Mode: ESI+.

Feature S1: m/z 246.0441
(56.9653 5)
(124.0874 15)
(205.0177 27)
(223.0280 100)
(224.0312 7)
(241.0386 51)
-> Unassigned. Retention 160 s.

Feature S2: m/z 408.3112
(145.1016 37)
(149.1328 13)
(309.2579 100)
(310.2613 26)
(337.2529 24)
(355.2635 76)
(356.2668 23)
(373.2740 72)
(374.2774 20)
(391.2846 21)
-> Tentative: 12-Ketolithocholic acid (C24H38O4, [M+NH4]+), CC(CCC(=O)O)C1CCC2C3CCC4CC(O)CCC4(C)C3CC(=O)C12C, or a close isomer. Retention 282 s.
Peak assignments: m/z 145.1016 C11H13+ | m/z 149.1328 C11H17+ | m/z 309.2579 C23H33+ loss of CH9NO4 | m/z 337.2529 C24H33O+ loss of H9NO3 | m/z 355.2635 C24H35O2+ loss of 2 H2O + NH3 | m/z 373.2740 C24H37O3+ loss of H2O + NH3 | m/z 391.2846 C24H39O4+ loss of NH3

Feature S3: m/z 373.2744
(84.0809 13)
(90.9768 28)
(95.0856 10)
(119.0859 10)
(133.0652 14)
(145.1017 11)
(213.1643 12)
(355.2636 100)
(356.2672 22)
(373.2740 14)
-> Level 4: C24H37O3+. Retention 255 s.
Peak assignments: m/z 95.0856 C7H11+ | m/z 119.0859 C9H11+ | m/z 133.0652 C9H9O+ | m/z 145.1017 C11H13+ | m/z 213.1643 C16H21+ | m/z 355.2636 C24H35O2+ loss of H2O | m/z 373.2740 C24H37O3+ (precursor)

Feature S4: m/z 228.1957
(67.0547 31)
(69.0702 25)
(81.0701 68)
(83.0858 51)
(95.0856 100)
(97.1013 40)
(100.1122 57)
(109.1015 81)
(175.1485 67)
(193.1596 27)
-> Composition C13H26NO2+; not identified further. Retention 280 s.
Peak assignments: m/z 67.0547 C5H7+ | m/z 69.0702 C5H9+ | m/z 81.0701 C6H9+ | m/z 83.0858 C6H11+ | m/z 95.0856 C7H11+ | m/z 97.1013 C7H13+ | m/z 100.1122 C6H14N+ | m/z 109.1015 C8H13+ | m/z 175.1485 C13H19+ loss of 2 H2O + NH3 | m/z 193.1596 C13H21O+ loss of H2O + NH3

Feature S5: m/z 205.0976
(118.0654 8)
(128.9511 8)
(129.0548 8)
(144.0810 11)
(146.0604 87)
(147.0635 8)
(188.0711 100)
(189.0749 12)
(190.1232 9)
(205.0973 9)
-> Level 3: C11H12N2O2 | [M+H]+ | Tryptophan or isomer | NC(Cc1c[nH]c2ccccc12)C(=O)O Ambiguous: O=C(O)CNCc1c[nH]c2ccccc12 fits too. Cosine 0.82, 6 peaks. Retention 68 s.
Peak assignments: m/z 118.0654 C8H8N+ loss of C3H5NO2 | m/z 144.0810 C10H10N+ loss of CH3NO2 | m/z 146.0604 C9H8NO+ loss of C2H5NO | m/z 188.0711 C11H10NO2+ loss of NH3 | m/z 205.0973 C11H13N2O2+ (precursor)

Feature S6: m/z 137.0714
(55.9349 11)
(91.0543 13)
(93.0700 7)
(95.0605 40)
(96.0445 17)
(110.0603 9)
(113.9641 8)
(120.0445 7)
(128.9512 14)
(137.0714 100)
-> Composition C7H9N2O+; not identified further. Retention 111 s.
Peak assignments: m/z 95.0605 C5H7N2+ loss of C2H2O | m/z 96.0445 C5H6NO+ loss of C2H3N | m/z 110.0603 C6H8NO+ loss of HCN | m/z 120.0445 C7H6NO+ loss of NH3 | m/z 137.0714 C7H9N2O+ (precursor)

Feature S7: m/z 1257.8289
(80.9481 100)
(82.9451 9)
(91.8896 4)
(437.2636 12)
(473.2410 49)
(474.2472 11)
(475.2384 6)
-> Unassigned. Retention 298 s.

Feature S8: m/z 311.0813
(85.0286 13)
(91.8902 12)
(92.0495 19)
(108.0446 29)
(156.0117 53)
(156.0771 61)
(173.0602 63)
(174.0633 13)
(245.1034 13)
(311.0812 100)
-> [M+H]+ of C12H14N4O4S. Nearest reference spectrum Sulfadimethoxine, COc1cc(NS(=O)(=O)c2ccc(N)cc2)nc(OC)n1; the fit is partial, so an isomer is as likely. Alternative with the same formula: Sulfadoxine (COc1ncnc(NS(=O)(=O)c2ccc(N)cc2)c1OC). Class: Benzenoids / Benzene and substituted derivatives. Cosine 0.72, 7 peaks. Retention 213 s.
Peak assignments: m/z 92.0495 C6H6N+ | m/z 108.0446 C6H6NO+ | m/z 156.0117 C6H6NO2S+ | m/z 156.0771 C6H10N3O2+ | m/z 245.1034 C12H13N4O2+ loss of H2O2S | m/z 311.0812 C12H15N4O4S+ (precursor)

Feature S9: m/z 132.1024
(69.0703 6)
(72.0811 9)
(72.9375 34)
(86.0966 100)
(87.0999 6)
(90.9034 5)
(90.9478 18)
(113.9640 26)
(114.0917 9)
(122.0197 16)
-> Likely formula C6H13NO2 ([M+H]+, ion C6H14NO2+). Class: Carboxylic acids and derivatives. Retention 133 s.
Candidates for C6H13NO2 [M+H]+, with the chance of each: Leucine, CC(C)CC(N)C(=O)O, p=29% | Isoleucine, CCC(C)C(N)C(=O)O, p=12% | Norleucine, CCCCC(N)C(=O)O, p=5% | something else, p=54%
Peak assignments: m/z 69.0703 C5H9+ loss of CH5NO2 | m/z 72.0811 C4H10N+ loss of C2H4O2 | m/z 86.0966 C5H12N+ loss of CH2O2 | m/z 114.0917 C6H12NO+ loss of H2O

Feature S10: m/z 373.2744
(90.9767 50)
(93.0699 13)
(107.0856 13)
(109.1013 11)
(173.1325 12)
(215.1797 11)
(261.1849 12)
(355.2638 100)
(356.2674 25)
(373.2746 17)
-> Composition C24H37O3+; not identified further. Class: Steroids and steroid derivatives. Retention 266 s.
Peak assignments: m/z 93.0699 C7H9+ | m/z 107.0856 C8H11+ | m/z 109.1013 C8H13+ | m/z 173.1325 C13H17+ | m/z 215.1797 C16H23+ | m/z 261.1849 C17H25O2+ | m/z 355.2638 C24H35O2+ loss of H2O | m/z 373.2746 C24H37O3+ (precursor)

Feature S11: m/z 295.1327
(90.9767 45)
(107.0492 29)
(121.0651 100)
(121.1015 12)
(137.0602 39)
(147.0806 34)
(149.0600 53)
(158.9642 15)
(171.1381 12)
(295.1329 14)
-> Composition C19H19O3+; not identified further. Retention 262 s.
Peak assignments: m/z 107.0492 C7H7O+ | m/z 121.0651 C8H9O+ | m/z 121.1015 C9H13+ | m/z 137.0602 C8H9O2+ | m/z 147.0806 C10H11O+ | m/z 149.0600 C9H9O2+ | m/z 295.1329 C19H19O3+ (precursor)

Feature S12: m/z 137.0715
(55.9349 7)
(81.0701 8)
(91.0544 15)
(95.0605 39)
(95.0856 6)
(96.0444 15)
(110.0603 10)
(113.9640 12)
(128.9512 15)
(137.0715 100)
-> Composition C7H9N2O+; not identified further. Retention 121 s.
Peak assignments: m/z 81.0701 C6H9+ loss of CN2O | m/z 95.0605 C5H7N2+ loss of C2H2O | m/z 96.0444 C5H6NO+ loss of C2H3N | m/z 110.0603 C6H8NO+ loss of HCN | m/z 137.0715 C7H9N2O+ (precursor)

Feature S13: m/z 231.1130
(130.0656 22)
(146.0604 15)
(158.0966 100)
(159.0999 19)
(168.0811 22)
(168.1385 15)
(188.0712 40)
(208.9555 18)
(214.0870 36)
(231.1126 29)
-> [M+H]+ of C13H14N2O2. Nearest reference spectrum Tetrahydroharman-3-carboxylic acid, CC1NC(C(=O)O)Cc2c1[nH]c1ccccc21; the fit is partial, so an isomer is as likely. Class: Harmala alkaloids. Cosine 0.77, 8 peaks. Retention 138 s.
Peak assignments: m/z 130.0656 C9H8N+ | m/z 146.0604 C9H8NO+ loss of C4H7NO | m/z 158.0966 C11H12N+ loss of C2H3NO2 | m/z 168.0811 C12H10N+ loss of CH5NO2 | m/z 188.0712 C11H10NO2+ loss of C2H5N | m/z 214.0870 C13H12NO2+ loss of NH3 | m/z 231.1126 C13H15N2O2+ (precursor)

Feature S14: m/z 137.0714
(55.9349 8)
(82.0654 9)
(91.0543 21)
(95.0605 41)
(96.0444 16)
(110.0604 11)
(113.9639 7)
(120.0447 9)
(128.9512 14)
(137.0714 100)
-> Composition C7H9N2O+; not identified further. Retention 90 s.
Peak assignments: m/z 82.0654 C5H8N+ loss of C2HNO | m/z 95.0605 C5H7N2+ loss of C2H2O | m/z 96.0444 C5H6NO+ loss of C2H3N | m/z 110.0604 C6H8NO+ loss of HCN | m/z 120.0447 C7H6NO+ loss of NH3 | m/z 137.0714 C7H9N2O+ (precursor)

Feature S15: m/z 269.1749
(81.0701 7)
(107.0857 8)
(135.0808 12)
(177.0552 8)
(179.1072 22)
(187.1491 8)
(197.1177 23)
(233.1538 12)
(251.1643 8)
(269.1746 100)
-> Precursor ion composition C15H25O4+; no structure assigned. Retention 155 s.
Peak assignments: m/z 81.0701 C6H9+ | m/z 107.0857 C8H11+ | m/z 135.0808 C9H11O+ | m/z 179.1072 C11H15O2+ loss of C4H10O2 | m/z 187.1491 C14H19+ loss of CH6O4 | m/z 197.1177 C11H17O3+ loss of C4H8O | m/z 233.1538 C15H21O2+ loss of 2 H2O | m/z 251.1643 C15H23O3+ loss of H2O | m/z 269.1746 C15H25O4+ (precursor)

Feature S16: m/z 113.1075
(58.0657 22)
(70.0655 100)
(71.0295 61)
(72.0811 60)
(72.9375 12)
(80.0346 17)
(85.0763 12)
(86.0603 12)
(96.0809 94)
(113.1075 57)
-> Composition C6H13N2+; not identified further. Retention 284 s.
Peak assignments: m/z 58.0657 C3H8N+ loss of C3H5N | m/z 70.0655 C4H8N+ loss of C2H5N | m/z 72.0811 C4H10N+ loss of C2H3N | m/z 85.0763 C4H9N2+ loss of C2H4 | m/z 96.0809 C6H10N+ loss of NH3 | m/z 113.1075 C6H13N2+ (precursor)

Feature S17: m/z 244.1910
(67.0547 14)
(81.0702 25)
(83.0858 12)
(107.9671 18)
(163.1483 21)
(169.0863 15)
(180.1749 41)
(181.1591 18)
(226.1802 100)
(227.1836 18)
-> Likely formula C13H25NO3 ([M+H]+, ion C13H26NO3+). Class: Fatty Acyls. Retention 254 s.
Candidates for C13H25NO3 [M+H]+, with the chance of each: 13-amino-13-oxotridecanoic acid, NC(=O)CCCCCCCCCCCC(=O)O (in silico), p=21% | something else, p=79%
Peak assignments: m/z 67.0547 C5H7+ | m/z 81.0702 C6H9+ | m/z 83.0858 C6H11+ | m/z 163.1483 C12H19+ loss of CH7NO3 | m/z 180.1749 C12H22N+ loss of CH2O2 + H2O | m/z 181.1591 C12H21O+ loss of CH5NO2 | m/z 226.1802 C13H24NO2+ loss of H2O

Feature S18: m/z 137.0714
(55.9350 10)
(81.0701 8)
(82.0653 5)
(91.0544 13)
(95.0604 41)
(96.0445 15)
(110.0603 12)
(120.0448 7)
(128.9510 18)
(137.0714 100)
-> Composition C7H9N2O+; not identified further. Retention 59 s.
Peak assignments: m/z 81.0701 C6H9+ loss of CN2O | m/z 82.0653 C5H8N+ loss of C2HNO | m/z 95.0604 C5H7N2+ loss of C2H2O | m/z 96.0445 C5H6NO+ loss of C2H3N | m/z 110.0603 C6H8NO+ loss of HCN | m/z 120.0448 C7H6NO+ loss of NH3 | m/z 137.0714 C7H9N2O+ (precursor)

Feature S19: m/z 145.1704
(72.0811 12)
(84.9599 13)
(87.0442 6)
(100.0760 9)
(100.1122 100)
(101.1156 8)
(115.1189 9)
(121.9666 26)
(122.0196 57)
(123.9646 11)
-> Likely formula C8H20N2 ([M+H]+, ion C8H21N2+). Class: Organonitrogen compounds. Retention 133 s.
Peak assignments: m/z 72.0811 C4H10N+ loss of C4H11N | m/z 100.1122 C6H14N+ loss of C2H7N

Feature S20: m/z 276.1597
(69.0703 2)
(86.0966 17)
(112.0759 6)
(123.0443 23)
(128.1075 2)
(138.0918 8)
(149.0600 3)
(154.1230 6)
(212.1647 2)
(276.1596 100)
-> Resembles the [M+H]+ spectrum of Piperanine (O=C(C=CCCc1ccc2c(c1)OCO2)N1CCCCC1, m/z 288.1594); the precursor differs by -C. Likely C16H21NO3, observed as [M+H]+. The scaffold is a hypothesis. Retention 213 s.
Peak assignments: m/z 69.0703 C5H9+ | m/z 86.0966 C5H12N+ | m/z 112.0759 C6H10NO+ | m/z 123.0443 C7H7O2+ | m/z 128.1075 C7H14NO+ | m/z 138.0918 C8H12NO+ | m/z 149.0600 C9H9O2+ | m/z 154.1230 C9H16NO+ | m/z 276.1596 C16H22NO3+ (precursor)

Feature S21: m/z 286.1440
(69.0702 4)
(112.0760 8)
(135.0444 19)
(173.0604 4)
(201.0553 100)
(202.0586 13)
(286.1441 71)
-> [M+H]+, C17H19NO3, O=C(C=CC=Cc1ccc2c(c1)OCO2)N1CCCCC1, Piperine [level 2]. Retention 288 s.
Peak assignments: m/z 112.0760 C6H10NO+ (*C(=O)N1CCCCC1) | m/z 135.0444 C8H7O2+ | m/z 173.0604 C11H9O2+ (*C=CC=Cc1ccc2c(c1)OCO2) | m/z 201.0553 C12H9O3+ (*C(=O)C=CC=Cc1ccc2c(c1)OCO2) | m/z 286.1441 C17H20NO3+ (precursor)

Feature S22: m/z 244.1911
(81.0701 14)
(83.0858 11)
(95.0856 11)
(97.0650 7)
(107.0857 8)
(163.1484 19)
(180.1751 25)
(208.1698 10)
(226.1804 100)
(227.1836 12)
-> Likely formula C13H25NO3 ([M+H]+, ion C13H26NO3+). Retention 239 s.
Candidates for C13H25NO3 [M+H]+, with the chance of each: 13-amino-13-oxotridecanoic acid, NC(=O)CCCCCCCCCCCC(=O)O (in silico), p=21% | something else, p=79%
Peak assignments: m/z 81.0701 C6H9+ | m/z 83.0858 C6H11+ | m/z 95.0856 C7H11+ | m/z 97.0650 C6H9O+ | m/z 107.0857 C8H11+ | m/z 163.1484 C12H19+ loss of CH7NO3 | m/z 180.1751 C12H22N+ loss of CH2O2 + H2O | m/z 208.1698 C13H22NO+ loss of 2 H2O | m/z 226.1804 C13H24NO2+ loss of H2O

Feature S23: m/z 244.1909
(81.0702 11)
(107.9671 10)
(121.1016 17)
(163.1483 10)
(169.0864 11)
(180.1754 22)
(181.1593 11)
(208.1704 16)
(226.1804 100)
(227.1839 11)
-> Likely formula C13H25NO3 ([M+H]+, ion C13H26NO3+). Class: Fatty Acyls. Retention 264 s.
Candidates for C13H25NO3 [M+H]+, with the chance of each: 13-amino-13-oxotridecanoic acid, NC(=O)CCCCCCCCCCCC(=O)O (in silico), p=21% | something else, p=79%
Peak assignments: m/z 81.0702 C6H9+ | m/z 121.1016 C9H13+ | m/z 163.1483 C12H19+ loss of CH7NO3 | m/z 180.1754 C12H22N+ loss of CH2O2 + H2O | m/z 181.1593 C12H21O+ loss of CH5NO2 | m/z 208.1704 C13H22NO+ loss of 2 H2O | m/z 226.1804 C13H24NO2+ loss of H2O

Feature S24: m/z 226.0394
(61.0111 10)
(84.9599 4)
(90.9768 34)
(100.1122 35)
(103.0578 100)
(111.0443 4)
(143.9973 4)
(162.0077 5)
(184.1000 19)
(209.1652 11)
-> Not annotated. Retention 194 s.

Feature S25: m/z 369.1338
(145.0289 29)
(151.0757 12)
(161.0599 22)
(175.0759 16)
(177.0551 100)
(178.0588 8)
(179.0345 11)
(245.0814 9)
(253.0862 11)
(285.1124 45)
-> curcumin, C21H20O6, [M+H]+, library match (level 2). SMILES COc1cc(C=CC(=O)CC(=O)C=Cc2ccc(O)c(OC)c2)ccc1O The isomer COc1cc(C=CC(=O)C=C(O)C=Cc2ccc(O)c(OC)c2)ccc1O fits about as well. Retention 291 s.
Peak assignments: m/z 145.0289 C9H5O2+ | m/z 151.0757 C9H11O2+ | m/z 161.0599 C10H9O2+ | m/z 175.0759 C11H11O2+ | m/z 177.0551 C10H9O3+ | m/z 245.0814 C14H13O4+ | m/z 253.0862 C16H13O3+ | m/z 285.1124 C17H17O4+ loss of C4H4O2

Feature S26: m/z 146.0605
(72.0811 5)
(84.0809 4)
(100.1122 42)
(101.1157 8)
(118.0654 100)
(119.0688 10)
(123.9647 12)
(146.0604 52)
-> Composition C9H8NO+; not identified further. Class: Indoles and derivatives. Possibly formed in the source. Retention 173 s.
Peak assignments: m/z 118.0654 C8H8N+ loss of CO | m/z 146.0604 C9H8NO+ (precursor)

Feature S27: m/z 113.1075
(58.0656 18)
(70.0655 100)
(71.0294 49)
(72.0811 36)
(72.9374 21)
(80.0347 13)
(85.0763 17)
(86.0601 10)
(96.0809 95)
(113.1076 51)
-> Composition C6H13N2+; not identified further. Retention 238 s.
Peak assignments: m/z 58.0656 C3H8N+ loss of C3H5N | m/z 70.0655 C4H8N+ loss of C2H5N | m/z 72.0811 C4H10N+ loss of C2H3N | m/z 85.0763 C4H9N2+ loss of C2H4 | m/z 96.0809 C6H10N+ loss of NH3 | m/z 113.1076 C6H13N2+ (precursor)

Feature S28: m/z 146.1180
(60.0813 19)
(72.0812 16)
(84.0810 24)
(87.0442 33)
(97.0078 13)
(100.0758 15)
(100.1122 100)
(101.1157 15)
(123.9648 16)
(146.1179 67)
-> Composition C7H16NO2+; not identified further. Retention 72 s.
Peak assignments: m/z 60.0813 C3H10N+ loss of C4H6O2 | m/z 72.0812 C4H10N+ loss of C3H6O2 | m/z 84.0810 C5H10N+ loss of C2H6O2 | m/z 87.0442 C4H7O2+ loss of C3H9N | m/z 100.0758 C5H10NO+ loss of C2H6O | m/z 100.1122 C6H14N+ loss of CH2O2 | m/z 146.1179 C7H16NO2+ (precursor)

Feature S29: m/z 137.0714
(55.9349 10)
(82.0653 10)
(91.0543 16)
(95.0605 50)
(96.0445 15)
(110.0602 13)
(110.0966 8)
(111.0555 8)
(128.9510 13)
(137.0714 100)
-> Composition C7H9N2O+; not identified further. Retention 69 s.
Peak assignments: m/z 82.0653 C5H8N+ loss of C2HNO | m/z 95.0605 C5H7N2+ loss of C2H2O | m/z 96.0445 C5H6NO+ loss of C2H3N | m/z 110.0602 C6H8NO+ loss of HCN | m/z 111.0555 C5H7N2O+ loss of C2H2 | m/z 137.0714 C7H9N2O+ (precursor)

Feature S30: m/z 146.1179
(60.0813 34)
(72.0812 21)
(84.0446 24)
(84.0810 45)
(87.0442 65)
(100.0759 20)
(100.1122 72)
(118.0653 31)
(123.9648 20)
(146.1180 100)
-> Composition C7H16NO2+; not identified further. Retention 61 s.
Peak assignments: m/z 60.0813 C3H10N+ loss of C4H6O2 | m/z 72.0812 C4H10N+ loss of C3H6O2 | m/z 84.0446 C4H6NO+ loss of C3H10O | m/z 84.0810 C5H10N+ loss of C2H6O2 | m/z 87.0442 C4H7O2+ loss of C3H9N | m/z 100.0759 C5H10NO+ loss of C2H6O | m/z 100.1122 C6H14N+ loss of CH2O2 | m/z 146.1180 C7H16NO2+ (precursor)

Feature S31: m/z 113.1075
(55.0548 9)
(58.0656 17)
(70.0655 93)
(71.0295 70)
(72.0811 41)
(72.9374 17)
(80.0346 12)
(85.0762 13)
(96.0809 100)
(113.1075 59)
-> Composition C6H13N2+; not identified further. Retention 248 s.
Peak assignments: m/z 55.0548 C4H7+ loss of C2H6N2 | m/z 58.0656 C3H8N+ loss of C3H5N | m/z 70.0655 C4H8N+ loss of C2H5N | m/z 72.0811 C4H10N+ loss of C2H3N | m/z 85.0762 C4H9N2+ loss of C2H4 | m/z 96.0809 C6H10N+ loss of NH3 | m/z 113.1075 C6H13N2+ (precursor)

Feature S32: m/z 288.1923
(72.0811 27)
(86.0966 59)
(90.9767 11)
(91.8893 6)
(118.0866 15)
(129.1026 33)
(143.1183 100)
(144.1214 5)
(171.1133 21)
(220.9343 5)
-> Likely formula C13H25N3O4 ([M+H]+, ion C13H26N3O4+). Retention 126 s.
Candidates for C13H25N3O4 [M+H]+, with the chance of each: Gly-Ile-Val, CCC(C)C(NC(=O)CN)C(=O)NC(C(=O)O)C(C)C, p=23% | Gly-Leu-Val, CC(C)CC(NC(=O)CN)C(=O)NC(C(=O)O)C(C)C, p=7% | something else, p=70%
Peak assignments: m/z 72.0811 C4H10N+ | m/z 86.0966 C5H12N+ | m/z 118.0866 C5H12NO2+ | m/z 129.1026 C6H13N2O+ | m/z 143.1183 C7H15N2O+ | m/z 171.1133 C8H15N2O2+

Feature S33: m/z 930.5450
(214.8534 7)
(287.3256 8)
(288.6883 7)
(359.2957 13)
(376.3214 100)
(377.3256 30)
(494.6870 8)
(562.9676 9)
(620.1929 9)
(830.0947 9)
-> No confident match or formula. Retention 290 s.

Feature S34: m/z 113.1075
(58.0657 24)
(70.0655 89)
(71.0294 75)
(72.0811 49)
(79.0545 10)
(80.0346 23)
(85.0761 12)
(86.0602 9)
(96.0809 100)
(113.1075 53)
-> Composition C6H13N2+; not identified further. Retention 274 s.
Peak assignments: m/z 58.0657 C3H8N+ loss of C3H5N | m/z 70.0655 C4H8N+ loss of C2H5N | m/z 72.0811 C4H10N+ loss of C2H3N | m/z 85.0761 C4H9N2+ loss of C2H4 | m/z 96.0809 C6H10N+ loss of NH3 | m/z 113.1075 C6H13N2+ (precursor)

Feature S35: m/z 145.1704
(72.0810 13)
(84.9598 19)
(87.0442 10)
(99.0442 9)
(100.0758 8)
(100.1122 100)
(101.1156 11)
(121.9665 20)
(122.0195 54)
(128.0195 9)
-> Likely formula C8H20N2 ([M+H]+, ion C8H21N2+). Class: Organonitrogen compounds. Retention 111 s.
Peak assignments: m/z 72.0810 C4H10N+ loss of C4H11N | m/z 100.1122 C6H14N+ loss of C2H7N

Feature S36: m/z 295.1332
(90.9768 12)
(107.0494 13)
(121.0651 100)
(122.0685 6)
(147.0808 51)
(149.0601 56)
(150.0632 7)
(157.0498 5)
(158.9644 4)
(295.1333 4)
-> Composition C19H19O3+; not identified further. Retention 239 s.
Peak assignments: m/z 107.0494 C7H7O+ | m/z 121.0651 C8H9O+ | m/z 147.0808 C10H11O+ | m/z 149.0601 C9H9O2+ | m/z 295.1333 C19H19O3+ (precursor)

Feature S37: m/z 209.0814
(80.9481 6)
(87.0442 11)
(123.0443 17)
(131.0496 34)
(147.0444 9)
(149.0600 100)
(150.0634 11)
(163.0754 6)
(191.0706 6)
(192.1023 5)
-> Composition C11H13O4+; not identified further. Retention 105 s.
Peak assignments: m/z 87.0442 C4H7O2+ | m/z 123.0443 C7H7O2+ loss of C4H6O2 | m/z 131.0496 C9H7O+ loss of C2H6O3 | m/z 147.0444 C9H7O2+ loss of C2H6O2 | m/z 149.0600 C9H9O2+ loss of C2H4O2 | m/z 163.0754 C10H11O2+ loss of CH2O2 | m/z 191.0706 C11H11O3+ loss of H2O

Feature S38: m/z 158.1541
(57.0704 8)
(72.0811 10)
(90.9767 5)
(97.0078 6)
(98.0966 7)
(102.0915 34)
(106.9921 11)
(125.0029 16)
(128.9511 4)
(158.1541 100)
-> Composition C9H20NO+; not identified further. Retention 244 s.
Peak assignments: m/z 57.0704 C4H9+ | m/z 72.0811 C4H10N+ loss of C5H10O | m/z 98.0966 C6H12N+ loss of C3H8O | m/z 102.0915 C5H12NO+ loss of C4H8 | m/z 158.1541 C9H20NO+ (precursor)

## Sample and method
Sample origin: Homo sapiens
Acquired on: Q Exactive
Preparation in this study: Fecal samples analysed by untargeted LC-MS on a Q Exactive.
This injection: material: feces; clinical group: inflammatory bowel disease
Title: IBD Stool Samples Metabolomics
